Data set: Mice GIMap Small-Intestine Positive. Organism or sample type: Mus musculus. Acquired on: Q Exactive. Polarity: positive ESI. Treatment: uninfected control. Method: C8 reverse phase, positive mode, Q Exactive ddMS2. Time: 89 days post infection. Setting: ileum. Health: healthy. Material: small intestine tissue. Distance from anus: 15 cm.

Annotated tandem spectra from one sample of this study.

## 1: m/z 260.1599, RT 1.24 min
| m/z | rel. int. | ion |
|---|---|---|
| 56.050 | 55 | C3H6N+ |
| 69.070 | 84 | C5H9+ |
| 70.065 | 153 | C4H8N+ |
| 72.081 | 105 | C4H10N+ |
| 83.060 | 160 |  |
| 84.044 | 250 | C4H6NO+ |
| 84.081 | 790 | C5H10N+ |
| 86.096 | 999 | C5H12N+ |
| 101.071 | 227 |  |
| 120.081 | 63 |  |
| 129.066 | 100 |  |
| 129.102 | 297 | C6H13N2O+ |
| 130.086 | 183 | C6H12NO2+ |
| 132.102 | 245 | C6H14NO2+ |
| 143.118 | 146 | C7H15N2O+ |
| 147.076 | 56 |  |
| 147.113 | 288 | C6H15N2O2+ |
| 171.113 | 60 | C8H15N2O2+ (C3H7NO2 lost) |
| 197.128 | 74 |  |
| 242.150 | 202 | C11H20N3O3+ (H2O lost) |
| 243.134 | 96 | C11H19N2O4+ (NH3 lost) |
| 260.163 | 41 | C11H22N3O4+ precursor |
Call: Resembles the [M+H]+ spectrum of Lysylproline (NCCCCC(N)C(=O)N1CCCC1C(=O)O, m/z 244.1656); the precursor differs by +O. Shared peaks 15, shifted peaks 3. So [M+H]+ of C11H21N3O4. Treat the relationship as a lead only.

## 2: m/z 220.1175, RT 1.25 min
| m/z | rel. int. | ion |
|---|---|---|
| 57.070 | 61 | C4H9+ |
| 59.049 | 41 | C3H7O+ |
| 67.054 | 68 | C5H7+ |
| 69.070 | 62 | C5H9+ |
| 70.029 | 84 | C3H4NO+ |
| 72.044 | 115 | C3H6NO+ |
| 72.081 | 39 |  |
| 73.028 | 38 | C3H5O2+ |
| 84.081 | 55 |  |
| 85.065 | 112 | C5H9O+ |
| 86.096 | 36 | C5H12N+ |
| 90.055 | 999 | C3H8NO2+ |
| 95.049 | 67 | C6H7O+ |
| 98.023 | 137 | C4H4NO2+ |
| 103.075 | 61 | C5H11O2+ from *C(O)C(C)(C)CO |
| 116.034 | 137 | C4H6NO3+ from *C(=O)NCCC(=O)O |
| 124.076 | 170 | C7H10NO+ (C2H8O4 lost) |
| 142.086 | 64 | C7H12NO2+ (C2H6O3 lost) |
| 166.086 | 33 | C9H12NO2+ (3 H2O lost) |
| 184.097 | 222 | C9H14NO3+ (2 H2O lost) |
| 202.107 | 348 | C9H16NO4+ (H2O lost) |
| 220.117 | 519 | C9H18NO5+ precursor |
Call: [M+H]+ of pantothenic acid (C9H17NO5); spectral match. CC(C)(CO)C(O)C(=O)NCCC(=O)O

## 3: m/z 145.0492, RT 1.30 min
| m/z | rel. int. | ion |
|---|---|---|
| 53.039 | 77 | C4H5+ (C2H4O4 lost) |
| 55.018 | 45 | C3H3O+ (C3H6O3 lost) |
| 57.034 | 68 | C3H5O+ (C3H4O3 lost) |
| 69.033 | 26 |  |
| 71.049 | 379 | C4H7O+ (C2H2O3 lost) |
| 81.033 | 105 | C5H5O+ (CH2O2 + H2O lost) |
| 84.044 | 26 |  |
| 84.960 | 79 |  |
| 85.028 | 65 | C4H5O2+ (C2H4O2 lost) |
| 85.048 | 24 |  |
| 98.060 | 26 |  |
| 99.044 | 999 | C5H7O2+ (CH2O2 lost) |
| 99.099 | 48 |  |
| 116.966 | 30 |  |
| 121.966 | 58 |  |
| 122.019 | 67 |  |
| 127.039 | 213 | C6H7O3+ (H2O lost) |
| 145.050 | 154 | C6H9O4+ precursor |
Call: The ion is C6H9O4+. Estimated probability 1.00.

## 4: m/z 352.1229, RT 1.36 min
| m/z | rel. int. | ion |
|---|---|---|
| 60.045 | 184 | C2H6NO+ |
| 68.049 | 108 | C4H6N+ |
| 70.065 | 188 |  |
| 72.081 | 135 |  |
| 84.044 | 226 | C4H6NO+ |
| 84.081 | 192 |  |
| 86.096 | 139 |  |
| 110.071 | 112 |  |
| 112.039 | 131 | C5H6NO2+ |
| 120.081 | 282 |  |
| 121.028 | 526 | C7H5O2+ |
| 123.044 | 134 | C7H7O2+ |
| 136.039 | 130 | C7H6NO2+ |
| 151.038 | 177 | C8H7O3+ |
| 167.033 | 216 | C8H7O4+ |
| 179.034 | 184 | C9H7O4+ |
| 196.060 | 173 |  |
| 197.044 | 216 |  |
| 214.071 | 107 | C9H12NO5+ |
| 232.081 | 109 | C9H14NO6+ |
| 274.092 | 999 | C11H16NO7+ (C2H6O3 lost) |
| 334.113 | 201 | C13H20NO9+ (H2O lost) |
Call: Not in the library, but it fragments like Aceneuramic acid (CC(=O)NC(C(O)CC(=O)C(=O)O)C(O)C(O)C(O)CO) offset by +42.0106 = +C2H2O. 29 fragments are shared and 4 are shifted. So [M+H]+ of C13H21NO10. The scaffold is a hypothesis.

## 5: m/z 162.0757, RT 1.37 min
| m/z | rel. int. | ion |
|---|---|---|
| 56.050 | 161 | C3H6N+ |
| 74.060 | 28 |  |
| 84.044 | 999 | C4H6NO+ (C2H6O3 lost) |
| 84.959 | 185 |  |
| 85.028 | 31 | C4H5O2+ (C2H7NO2 lost) |
| 98.961 | 26 |  |
| 102.055 | 44 | C4H8NO2+ (C2H4O2 lost) |
| 106.065 | 22 |  |
| 114.956 | 61 |  |
| 115.963 | 32 |  |
| 116.049 | 39 |  |
| 116.070 | 443 | C5H10NO2+ (CH2O2 lost) |
| 116.972 | 82 |  |
| 117.979 | 32 |  |
| 118.065 | 24 |  |
| 120.080 | 28 |  |
| 130.050 | 211 | C5H8NO3+ (CH4O lost) |
| 134.060 | 55 |  |
| 144.044 | 32 |  |
| 144.065 | 28 | C6H10NO3+ (H2O lost) |
| 145.049 | 60 | C6H9O4+ (NH3 lost) |
| 162.076 | 75 | C6H12NO4+ precursor |
Call: Level 3: C6H11NO4 | [M+H]+ | Glutamic acid gamma methyl ester or isomer | COC(=O)CCC(N)C(=O)O

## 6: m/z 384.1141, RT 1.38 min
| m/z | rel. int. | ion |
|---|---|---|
| 136.062 | 156 | C5H6N5+ protonated adenine |
| 148.061 | 53 | C6H6N5+ |
| 162.077 | 322 | C7H8N5+ |
| 188.056 | 112 | C8H6N5O+ |
| 192.051 | 165 | C7H6N5O2+ |
| 206.067 | 63 | C8H8N5O2+ |
| 234.062 | 104 | C9H8N5O3+ |
| 252.072 | 999 | C9H10N5O4+ from *n1cnc2c(NC(CC(=O)O)C(=O)O)ncnc21 |
| 384.114 | 260 | C14H18N5O8+ precursor |
Call: Putatively S-N6-succinyladenosine (C14H17N5O8, [M+H]+): O=C(O)CC(Nc1ncnc2c1ncn2C1OC(CO)C(O)C1O)C(=O)O

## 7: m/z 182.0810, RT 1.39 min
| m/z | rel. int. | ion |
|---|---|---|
| 80.049 | 28 |  |
| 91.054 | 291 | C7H7+ (C2H5NO3 lost) |
| 95.049 | 121 | C6H7O+ (C3H5NO2 lost) |
| 109.076 | 23 |  |
| 119.049 | 390 | C8H7O+ (CH5NO2 lost) |
| 121.064 | 21 | C8H9O+ (CH3NO2 lost) |
| 123.044 | 478 | C7H7O2+ (C2H5NO lost) |
| 130.982 | 29 |  |
| 136.075 | 999 | C8H10NO+ (CH2O2 lost) |
| 136.111 | 25 |  |
| 147.044 | 178 | C9H7O2+ (H2O + NH3 lost) |
| 154.086 | 21 |  |
| 154.097 | 26 |  |
| 165.054 | 378 | C9H9O3+ (NH3 lost) |
| 182.080 | 64 | C9H12NO3+ precursor |
Call: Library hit: Tyrosine; C9H11NO3; [M+H]+; NC(Cc1ccc(O)cc1)C(=O)O.

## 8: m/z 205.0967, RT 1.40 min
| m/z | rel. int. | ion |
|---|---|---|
| 117.070 | 25 | C9H9+ (C2H4N2O2 lost) |
| 118.065 | 342 | C8H8N+ from *c1c[nH]c2ccccc12 |
| 130.065 | 26 | C9H8N+ indolylmethyl (quinolinium) |
| 132.081 | 98 | C9H10N+ from *Cc1c[nH]c2ccccc12 |
| 142.065 | 38 | C10H8N+ (CH5NO2 lost) |
| 143.073 | 48 |  |
| 144.080 | 189 | C10H10N+ (CH3NO2 lost) |
| 146.060 | 862 | C9H8NO+ (C2H5NO lost) |
| 159.091 | 95 | C10H11N2+ tryptophan immonium |
| 170.060 | 71 | C11H8NO+ (H2O + NH3 lost) |
| 188.070 | 999 | C11H10NO2+ (NH3 lost) |
Call: Putatively Tryptophan (C11H12N2O2, [M+H]+): NC(Cc1c[nH]c2ccccc12)C(=O)O

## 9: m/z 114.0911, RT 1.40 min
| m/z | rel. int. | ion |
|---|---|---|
| 58.065 | 14 | C3H8N+ (C3H4O lost) |
| 67.054 | 12 |  |
| 68.049 | 312 | C4H6N+ (C2H6O lost) |
| 69.033 | 26 | C4H5O+ (C2H7N lost) |
| 69.070 | 114 | C5H9+ (CH3NO lost) |
| 70.029 | 19 | C3H4NO+ (C3H8 lost) |
| 70.037 | 20 |  |
| 71.032 | 47 |  |
| 72.044 | 53 | C3H6NO+ (C3H6 lost) |
| 72.081 | 24 | C4H10N+ (C2H2O lost) |
| 72.937 | 217 |  |
| 79.054 | 109 | C6H7+ (H2O + NH3 lost) |
| 86.060 | 67 | C4H8NO+ (C2H4 lost) |
| 86.071 | 109 |  |
| 86.096 | 12 |  |
| 90.947 | 43 |  |
| 96.044 | 19 |  |
| 96.080 | 82 | C6H10N+ (H2O lost) |
| 97.011 | 32 |  |
| 97.065 | 24 | C6H9O+ (NH3 lost) |
| 104.082 | 22 |  |
| 114.091 | 999 | C6H12NO+ precursor |
Call: The ion is C6H12NO+. Possibly formed in the source. Estimated probability 1.00.

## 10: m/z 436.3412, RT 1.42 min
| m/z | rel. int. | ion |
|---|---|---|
| 54.044 | 41 |  |
| 57.070 | 203 | C4H9+ |
| 57.964 | 45 |  |
| 70.065 | 194 |  |
| 71.086 | 198 | C5H11+ |
| 84.044 | 76 |  |
| 84.081 | 99 |  |
| 86.096 | 71 |  |
| 110.071 | 79 |  |
| 129.102 | 49 |  |
| 149.023 | 999 | C8H5O3+ |
| 167.034 | 174 | C8H7O4+ |
Call: C26H46NO4+; most likely C26H42O4 as [M+NH4]+. No structure assigned. Estimated probability 0.99.

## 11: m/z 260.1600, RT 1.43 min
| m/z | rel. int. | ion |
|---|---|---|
| 56.050 | 43 | C3H6N+ |
| 70.065 | 127 | C4H8N+ |
| 72.081 | 64 | C4H10N+ |
| 74.060 | 28 |  |
| 83.060 | 92 | C4H7N2+ |
| 84.044 | 219 | C4H6NO+ |
| 84.081 | 570 | C5H10N+ |
| 86.096 | 999 | C5H12N+ |
| 101.071 | 579 | C4H9N2O+ |
| 102.055 | 33 |  |
| 120.081 | 55 | C8H10N+ |
| 129.066 | 229 | C5H9N2O2+ |
| 129.102 | 204 | C6H13N2O+ |
| 130.086 | 150 | C6H12NO2+ |
| 132.102 | 461 | C6H14NO2+ |
| 143.117 | 54 | C7H15N2O+ |
| 147.075 | 49 | C5H11N2O3+ |
| 147.113 | 162 | C6H15N2O2+ |
| 197.128 | 56 | C10H17N2O2+ (CH5NO2 lost) |
| 203.138 | 35 |  |
| 242.150 | 128 | C11H20N3O3+ (H2O lost) |
| 243.133 | 92 | C11H19N2O4+ (NH3 lost) |
Call: C11H22N3O4+; most likely C11H21N3O4 as [M+H]+. No structure assigned. Estimated probability 0.97.

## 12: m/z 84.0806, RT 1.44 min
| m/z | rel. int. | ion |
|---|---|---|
| 55.054 | 18 |  |
| 56.050 | 508 | C3H6N+ (C2H4 lost) |
| 67.054 | 19 |  |
| 84.081 | 999 | C5H10N+ precursor |
Call: The ion is C5H10N+. Estimated probability 1.00.

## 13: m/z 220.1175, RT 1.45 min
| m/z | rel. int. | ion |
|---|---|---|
| 57.070 | 61 | C4H9+ |
| 67.054 | 63 | C5H7+ |
| 69.070 | 115 | C5H9+ |
| 70.029 | 79 | C3H4NO+ |
| 72.044 | 109 | C3H6NO+ |
| 72.081 | 90 |  |
| 84.081 | 221 |  |
| 85.065 | 100 | C5H9O+ |
| 86.096 | 71 | C5H12N+ |
| 90.055 | 999 | C3H8NO2+ |
| 95.049 | 65 | C6H7O+ |
| 98.023 | 161 | C4H4NO2+ |
| 103.075 | 63 | C5H11O2+ from *C(O)C(C)(C)CO |
| 110.023 | 67 |  |
| 116.034 | 152 | C4H6NO3+ from *C(=O)NCCC(=O)O |
| 124.075 | 173 | C7H10NO+ (C2H8O4 lost) |
| 130.086 | 67 | C6H12NO2+ (C3H6O3 lost) |
| 142.086 | 73 | C7H12NO2+ (C2H6O3 lost) |
| 166.086 | 58 | C9H12NO2+ (3 H2O lost) |
| 184.096 | 200 | C9H14NO3+ (2 H2O lost) |
| 202.107 | 323 | C9H16NO4+ (H2O lost) |
| 220.117 | 445 | C9H18NO5+ precursor |
Call: Level 2: pantothenic acid | C9H17NO5 | [M+H]+ | CC(C)(CO)C(O)C(=O)NCCC(=O)O

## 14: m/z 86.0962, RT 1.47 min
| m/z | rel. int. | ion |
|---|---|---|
| 53.003 | 21 |  |
| 56.050 | 5 |  |
| 56.965 | 18 |  |
| 57.058 | 25 |  |
| 58.065 | 21 | C3H8N+ (C2H4 lost) |
| 68.049 | 5 |  |
| 69.033 | 47 |  |
| 69.070 | 153 | C5H9+ (NH3 lost) |
| 86.096 | 999 | C5H12N+ precursor |
Call: The ion is C5H12N+. Possibly formed in the source. Estimated probability 1.00.

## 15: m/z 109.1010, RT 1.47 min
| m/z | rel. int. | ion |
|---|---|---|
| 53.039 | 277 | C4H5+ (C4H8 lost) |
| 55.054 | 67 | C4H7+ (C4H6 lost) |
| 65.039 | 28 |  |
| 67.054 | 999 | C5H7+ (C3H6 lost) |
| 68.049 | 50 |  |
| 69.070 | 53 | C5H9+ (C3H4 lost) |
| 70.930 | 47 |  |
| 79.054 | 142 | C6H7+ (C2H6 lost) |
| 81.033 | 676 |  |
| 81.070 | 378 | C6H9+ (C2H4 lost) |
| 82.065 | 140 |  |
| 90.903 | 108 |  |
| 92.049 | 49 |  |
| 109.101 | 483 | C8H13+ precursor |
Call: The ion is C8H13+. Possibly formed in the source. Estimated probability 1.00.

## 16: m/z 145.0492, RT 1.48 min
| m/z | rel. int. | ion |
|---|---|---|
| 53.039 | 73 | C4H5+ (C2H4O4 lost) |
| 55.018 | 47 | C3H3O+ (C3H6O3 lost) |
| 56.965 | 23 |  |
| 57.034 | 46 | C3H5O+ (C3H4O3 lost) |
| 71.049 | 360 | C4H7O+ (C2H2O3 lost) |
| 81.033 | 111 | C5H5O+ (CH2O2 + H2O lost) |
| 84.960 | 79 |  |
| 85.028 | 59 | C4H5O2+ (C2H4O2 lost) |
| 99.044 | 999 | C5H7O2+ (CH2O2 lost) |
| 99.100 | 37 |  |
| 100.076 | 21 |  |
| 116.966 | 34 |  |
| 121.966 | 55 |  |
| 122.019 | 64 |  |
| 127.039 | 231 | C6H7O3+ (H2O lost) |
| 145.049 | 190 | C6H9O4+ precursor |
Call: The ion is C6H9O4+. Estimated probability 1.00.

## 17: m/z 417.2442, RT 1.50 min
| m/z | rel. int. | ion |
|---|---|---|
| 60.044 | 79 | C2H6NO+ |
| 60.056 | 75 |  |
| 69.070 | 78 | C5H9+ |
| 70.065 | 303 | C4H8N+ |
| 72.081 | 55 | C4H10N+ |
| 84.044 | 39 |  |
| 84.081 | 31 |  |
| 86.096 | 999 | C5H12N+ |
| 102.055 | 31 |  |
| 112.087 | 48 | C5H10N3+ |
| 115.086 | 61 | C5H11N2O+ |
| 116.070 | 98 | C5H10NO2+ |
| 130.097 | 42 | C5H12N3O+ |
| 156.113 | 54 | C7H14N3O+ |
| 158.092 | 81 | C6H12N3O2+ |
| 173.128 | 32 |  |
| 175.119 | 174 | C6H15N4O2+ |
| 197.128 | 22 |  |
| 225.123 | 23 |  |
| 271.175 | 50 | C12H23N4O3+ |
| 399.232 | 24 |  |
| 417.244 | 960 | C17H33N6O6+ precursor |
Call: C17H33N6O6+; most likely C17H32N6O6 as [M+H]+. No structure assigned. Estimated probability 1.00.

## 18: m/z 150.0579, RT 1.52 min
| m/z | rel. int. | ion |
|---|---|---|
| 56.050 | 999 | C3H6N+ (C2H6O2S lost) |
| 61.011 | 523 | C2H5S+ (C3H7NO2 lost) |
| 74.024 | 59 | C2H4NO2+ (C3H8S lost) |
| 74.060 | 72 | C3H8NO+ (C2H4OS lost) |
| 84.044 | 29 | C4H6NO+ (CH6OS lost) |
| 85.028 | 28 | C4H5O2+ (CH7NS lost) |
| 87.026 | 124 | C4H7S+ (CH5NO2 lost) |
| 90.903 | 60 |  |
| 99.003 | 50 |  |
| 102.055 | 230 | C4H8NO2+ (CH4S lost) |
| 104.053 | 703 | C4H10NS+ (CH2O2 lost) |
| 105.070 | 209 |  |
| 122.019 | 137 |  |
| 122.060 | 34 |  |
| 131.930 | 30 |  |
| 132.003 | 68 |  |
| 133.032 | 535 | C5H9O2S+ (NH3 lost) |
| 150.056 | 103 | C5H12NO2S+ precursor |
Call: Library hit: Methionine; C5H11NO2S; [M+H]+; CSCCC(N)C(=O)O.

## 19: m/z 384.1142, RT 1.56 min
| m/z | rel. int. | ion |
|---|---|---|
| 57.034 | 21 |  |
| 136.062 | 169 | C5H6N5+ protonated adenine |
| 148.061 | 60 | C6H6N5+ |
| 162.077 | 328 | C7H8N5+ |
| 188.056 | 129 | C8H6N5O+ |
| 192.051 | 185 | C7H6N5O2+ |
| 206.067 | 62 | C8H8N5O2+ |
| 234.062 | 106 | C9H8N5O3+ |
| 252.072 | 999 | C9H10N5O4+ from *n1cnc2c(NC(CC(=O)O)C(=O)O)ncnc21 |
| 384.114 | 270 | C14H18N5O8+ precursor |
Call: Putatively S-N6-succinyladenosine (C14H17N5O8, [M+H]+): O=C(O)CC(Nc1ncnc2c1ncn2C1OC(CO)C(O)C1O)C(=O)O

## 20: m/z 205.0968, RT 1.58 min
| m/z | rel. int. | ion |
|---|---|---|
| 117.070 | 20 | C9H9+ (C2H4N2O2 lost) |
| 118.065 | 347 | C8H8N+ from *c1c[nH]c2ccccc12 |
| 130.065 | 32 | C9H8N+ indolylmethyl (quinolinium) |
| 132.081 | 97 | C9H10N+ from *Cc1c[nH]c2ccccc12 |
| 142.065 | 35 | C10H8N+ (CH5NO2 lost) |
| 143.073 | 47 |  |
| 144.081 | 182 | C10H10N+ (CH3NO2 lost) |
| 146.060 | 876 | C9H8NO+ (C2H5NO lost) |
| 159.091 | 97 | C10H11N2+ tryptophan immonium |
| 170.060 | 68 | C11H8NO+ (H2O + NH3 lost) |
| 188.070 | 999 | C11H10NO2+ (NH3 lost) |
| 205.097 | 25 | C11H13N2O2+ precursor |
Call: [M+H]+, C11H12N2O2, c1[nH]c2ccccc2c1CC(N)C(=O)O, Tryptophan [level 2]
